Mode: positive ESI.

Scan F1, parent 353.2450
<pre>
335.238, 251 = C24H31O+
297.186, 472 = C20H25O2+
271.168, 372 = C18H23O2+
253.160, 270 = C18H21O+
245.153, 444 = C16H21O2+
235.149, 999 = C18H19+
227.144, 532 = C16H19O+
225.167, 634 = C17H21+
209.133, 612 = C16H17+
199.145, 393
196.126, 265
185.135, 678
183.119, 539 = C14H15+
171.114, 293
169.101, 273 = C13H13+
157.103, 362 = C12H13+
145.105, 802
143.087, 546 = C11H11+
</pre>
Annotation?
Ion formula C24H33O2+; adduct and structure open. Likely class: Steroids and steroid derivatives. Retention 279 s.

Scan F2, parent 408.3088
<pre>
391.303, 68
390.300, 578 = C24H40NO3+
373.291, 259
372.287, 999 = C24H38NO2+
326.286, 104 = C23H36N+
309.251, 117
299.273, 77 = C22H35+
283.240, 93 = C21H31+
215.182, 75 = C16H23+
203.179, 71 = C15H23+
201.165, 76 = C15H21+
189.164, 82 = C14H21+
163.151, 67
161.133, 91 = C12H17+
154.087, 114 = C8H12NO2+
147.118, 76 = C11H15+
135.118, 116 = C10H15+
121.104, 107
</pre>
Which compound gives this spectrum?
C24H42NO4+; most likely C24H41NO4 as [M+H]+. No structure assigned. Likely class: Steroids and steroid derivatives. Retention 240 s.
Ranked candidates for C24H41NO4 [M+H]+: 0.05 CC(CC(N)C(=O)O)C1CCC2C3CCC4CC(O)CCC4(C)C3CC(O)C12C (in silico) | 0.04 CC(CC(N)C(=O)O)C1CCC2C3C(O)CC4CCCCC4(C)C3CC(O)C12C | 0.04 CC(CC(N)C(=O)O)C1CCC2C3C(O)CC4CC(O)CCC4(C)C3CCC12C (in silico) | 0.87 not listed

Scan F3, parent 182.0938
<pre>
182.096, 95
165.022, 39
147.052, 63
138.103, 45 = C7H12N3+
136.088, 149 = C7H10N3+
121.083, 54
120.058, 69
119.061, 113 = C7H7N2+
111.094, 36
110.084, 157
109.078, 999 = C6H9N2+
96.061, 65
95.065, 337
</pre>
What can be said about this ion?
C8H12N3O2+; most likely C8H11N3O2 as [M+H]+. No structure assigned. Likely class: Carboxylic acids and derivatives. Retention 14 s.
Ranked candidates for C8H11N3O2 [M+H]+: 0.36 CC1NC(C(=O)O)Cc2[nH]cnc21 | 0.10 CC1(C(=O)O)Cc2nc[nH]c2CN1 | 0.04 CC1(C(=O)O)NCCc2[nH]cnc21 | 0.03 Cn1cnc2c1CC(C(=O)O)NC2 | 0.47 not listed

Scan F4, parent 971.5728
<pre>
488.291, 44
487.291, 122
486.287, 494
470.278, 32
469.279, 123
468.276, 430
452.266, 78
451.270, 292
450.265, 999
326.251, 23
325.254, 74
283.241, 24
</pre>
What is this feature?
Ion formula C50H87N2O12S2+; adduct and structure open. Likely class: Steroids and steroid derivatives. Retention 266 s.

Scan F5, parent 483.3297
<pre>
447.314, 113 = C27H43O5+
430.301, 340
429.300, 999 = C27H41O4+
338.250, 114
337.251, 574 = C24H33O+
319.241, 334 = C24H31+
229.158, 158 = C16H21O+
227.181, 151 = C17H23+
227.145, 194 = C16H19O+
225.163, 125 = C17H21+
213.165, 248 = C16H21+
211.147, 127 = C16H19+
209.133, 194 = C16H17+
201.165, 119 = C15H21+
199.148, 176 = C15H19+
161.136, 109
159.116, 139 = C12H15+
107.089, 107
</pre>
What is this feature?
C27H47O7+; most likely C27H46O7 as [M+H]+. No structure assigned. Retention 284 s.
Ranked candidates for C27H46O7 [M+H]+: 0.15 CC(CCC(=O)OCC(O)CO)C1CCC2C3C(O)CC4CC(O)CCC4(C)C3CC(O)C12C (in silico) | 0.05 CC(CCC(=O)OC(CO)CO)C1CCC2C3C(O)CC4CC(O)CCC4(C)C3CC(O)C12C (in silico) | 0.80 not listed

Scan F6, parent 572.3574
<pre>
553.259, 157
519.331, 153
518.326, 360 = C33H44NO4+
475.338, 195
338.255, 275
337.251, 788 = C24H33O+
320.236, 134
319.244, 547 = C24H31+
264.115, 220
241.195, 115 = C18H25+
229.156, 113
227.146, 246 = C16H19O+
213.163, 278 = C16H21+
209.135, 256 = C16H17+
182.083, 999 = C9H12NO3+
165.057, 559 = C9H9O3+
161.137, 111
136.078, 392
</pre>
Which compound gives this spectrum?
Level 3: C33H49NO7 | [M+H]+ | Tyr-CA or isomer | CC(CCC(=O)NC(Cc1ccc(O)cc1)C(=O)O)C1CCC2C3C(O)CC4CC(O)CCC4(C)C3CC(O)C12C. Retention 288 s.

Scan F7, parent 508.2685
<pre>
508.270, 89 = C25H43NNaO6S+ precursor
506.218, 49
491.261, 73
490.258, 257 = C25H41NNaO5S+
488.209, 37
474.251, 45
473.253, 152
472.249, 453
450.256, 33
384.260, 86
383.253, 299 = C23H36NaO3+
365.245, 151
347.231, 148
325.249, 43 = C21H34NaO+
307.244, 35
283.245, 36
150.002, 34
148.006, 999
</pre>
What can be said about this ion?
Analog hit: Taurodeoxycholic acid | CC(CCC(=O)NCCS(=O)(=O)O)C1CCC2C3CCC4CC(O)CCC4(C)C3CC(O)C12C | [M+Na]+ | delta -14.0157 | -CH2. So [M+Na]+ of C25H43NO6S. Probably one CH2 fewer (demethylated form or lower homolog); the site is not known. The scaffold is a hypothesis. Retention 265 s.

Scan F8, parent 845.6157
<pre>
405.298, 23
388.291, 136
387.287, 521 = C25H39O3+
371.284, 37
370.281, 258
369.277, 999 = C25H37O2+
338.256, 23
337.251, 86 = C24H33O+
319.240, 28
259.169, 21
</pre>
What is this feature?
Ion formula C50H85O10+; adduct and structure open. Retention 337 s.
Ranked candidates for C25H42O5 [2M+H]+: 0.30 Cholic Acid, Methyl Ester, COC(=O)CCC(C)C1CCC2C3C(O)CC4CC(O)CCC4(C)C3CC(O)C12C | 0.04 COC(=O)CCC(C)C1CC(O)C2C3C(O)CC4CC(O)CCC4(C)C3CCC12C | 0.03 COC(=O)CCC(C)C1CCC2C3CCC4(O)CC(O)CCC4(C)C3CC(O)C12C | 0.63 not listed

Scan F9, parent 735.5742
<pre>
413.261, 34
381.290, 39
380.284, 255
379.279, 999 = C21H40NaO4+
378.299, 25
377.275, 26
346.240, 41
345.239, 182 = C20H34NaO3+
184.075, 150
</pre>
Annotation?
Ion formula C42H80NaO8+; adduct and structure open. Likely class: Glycerolipids. Retention 436 s.

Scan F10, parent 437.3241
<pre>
384.298, 274
383.294, 999 = C26H39O2+
337.252, 273 = C24H33O+
319.240, 199 = C24H31+
241.196, 134
227.179, 234 = C17H23+
227.144, 295 = C16H19O+
213.165, 473 = C16H21+
211.150, 236 = C16H19+
209.135, 153
199.150, 317 = C15H19+
185.133, 203 = C14H17+
173.133, 150 = C13H17+
161.133, 135 = C12H17+
159.120, 238
147.119, 166
145.103, 200 = C11H13+
119.088, 120 = C9H11+
</pre>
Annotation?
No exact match. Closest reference: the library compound, COC(=O)CCC(C)C1CC(O)C2C3C(O)CC4CC(O)CCC4(C)C3CCC12C ([M+H]+ 423.3105), shifted by +14.0157 (+CH2). Formula C26H44O5, [M+H]+. Suggests one more CH2 (methylated form or homolog). Treat the relationship as a lead only. Retention 357 s.

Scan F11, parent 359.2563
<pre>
342.253, 239
341.245, 999 = C23H33O2+
341.196, 174
281.231, 342
279.209, 230 = C21H27+
254.201, 231
245.158, 217
239.181, 200 = C18H23+
231.139, 240 = C15H19O2+
227.180, 192 = C17H23+
213.164, 455 = C16H21+
213.128, 215 = C15H17O+
199.150, 411 = C15H19+
185.133, 374 = C14H17+
171.117, 665 = C13H15+
159.117, 219 = C12H15+
145.100, 181
131.087, 223 = C10H11+
</pre>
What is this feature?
C23H38O5, [M+H-2H2O]+, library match (level 2). SMILES CC(CC(=O)O)C1CCC2C3C(O)CC4CC(O)CCC4(C)C3CC(O)C12C. Retention 277 s.

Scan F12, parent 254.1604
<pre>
254.158, 98
208.085, 33
197.125, 31
196.115, 144
196.080, 36
195.113, 999 = C10H15N2O2+
194.132, 101
169.142, 40
168.124, 39
167.117, 228
152.109, 41 = C9H14NO+
150.097, 58
148.078, 30
138.052, 46
137.049, 242
125.072, 165 = C6H9N2O+
119.049, 40 = C8H7O+
98.063, 42
</pre>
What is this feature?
C11H20N5O2+; most likely C11H19N5O2 as [M+H]+. No structure assigned. Retention 28 s.
Ranked candidates for C11H19N5O2 [M+H]+: 0.51 Verpacamide A, NC(N)=NCCCC1NC(=O)C2CCCN2C1=O | 0.49 not listed

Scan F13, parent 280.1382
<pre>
262.127, 183 = C11H20NO6+
245.121, 65
244.119, 381 = C11H18NO5+
234.132, 77 = C10H20NO5+
217.130, 120
216.122, 999 = C10H18NO4+
199.117, 48
198.112, 376 = C10H16NO3+
196.096, 107 = C10H14NO3+
186.076, 40 = C8H12NO4+
180.104, 63 = C10H14NO2+
161.072, 143
154.091, 72
150.092, 90 = C9H12NO+
143.060, 84
114.094, 46
112.041, 40 = C5H6NO2+
97.035, 53
</pre>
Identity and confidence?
C11H22NO7+; most likely C11H21NO7 as [M+H]+. No structure assigned. Retention 18 s.
Ranked candidates for C11H21NO7 [M+H]+: 0.22 CC(C)C(NCC(=O)C(O)C(O)C(O)CO)C(=O)O | 0.20 N-(1-Deoxy-1-fructosyl)valine, CC(C)C(NCC1(O)OC(CO)C(O)C1O)C(=O)O | 0.19 N-(1-deoxy-fructopyranos-1-yl)-valine betaine, CC(C)C(NCC1(O)OCC(O)C(O)C1O)C(=O)O | 0.08 CC(C)C(NC(C=O)C(O)C(O)C(O)CO)C(=O)O | 0.31 not listed

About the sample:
Source given for the study: animalia
Instrument: maXis
Preparation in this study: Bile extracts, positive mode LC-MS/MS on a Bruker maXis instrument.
Method: positive mode LC-MS/MS, maXis
Material: bile
Dataset: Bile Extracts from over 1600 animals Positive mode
